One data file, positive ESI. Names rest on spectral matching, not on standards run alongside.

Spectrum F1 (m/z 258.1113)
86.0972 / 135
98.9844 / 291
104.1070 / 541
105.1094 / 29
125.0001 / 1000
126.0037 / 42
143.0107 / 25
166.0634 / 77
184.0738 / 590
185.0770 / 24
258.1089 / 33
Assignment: Glycero-3-phosphocholine, C8H20NO6P, [M+H]+, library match (level 2). SMILES C[N+](C)(C)CCOP(=O)([O-])OCC(O)CO. Belongs to Lipids and lipid-like molecules > Glycerophospholipids. Eluted at 22 s.
Fragment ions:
- 86.0972 = C5H12N+
- 98.9844 = H4O4P+
- 104.1070 = C5H14NO+ choline
- 125.0001 = C2H6O4P+
- 166.0634 = C5H13NO3P+ (*P(=O)([O-])OCC[N+](C)(C)C)
- 184.0738 = C5H15NO4P+ phosphocholine head group
- 258.1089 = C8H21NO6P+ precursor

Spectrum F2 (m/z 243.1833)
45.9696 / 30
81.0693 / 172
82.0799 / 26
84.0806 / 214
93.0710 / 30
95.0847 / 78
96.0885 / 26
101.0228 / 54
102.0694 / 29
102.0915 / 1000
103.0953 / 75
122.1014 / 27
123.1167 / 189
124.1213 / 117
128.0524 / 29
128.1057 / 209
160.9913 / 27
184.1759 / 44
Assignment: Unknown. Eluted at 78 s.

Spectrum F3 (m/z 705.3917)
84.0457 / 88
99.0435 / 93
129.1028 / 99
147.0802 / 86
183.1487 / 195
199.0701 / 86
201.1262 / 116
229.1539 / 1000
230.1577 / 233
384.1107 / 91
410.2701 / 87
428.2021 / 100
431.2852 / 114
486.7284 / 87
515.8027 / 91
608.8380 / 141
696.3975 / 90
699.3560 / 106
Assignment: No annotation. Eluted at 213 s.

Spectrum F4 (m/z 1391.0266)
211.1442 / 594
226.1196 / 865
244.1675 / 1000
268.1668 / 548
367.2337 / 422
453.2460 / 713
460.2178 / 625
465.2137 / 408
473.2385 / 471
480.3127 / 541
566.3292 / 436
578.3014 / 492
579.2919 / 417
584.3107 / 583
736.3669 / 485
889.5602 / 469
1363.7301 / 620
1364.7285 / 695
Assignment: Not annotated. Eluted at 314 s.

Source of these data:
Organism or sample type: Homo sapiens
Acquired on: maXis
Material: breast milk
Method: RPLC positive mode, maXis impact HD
Study: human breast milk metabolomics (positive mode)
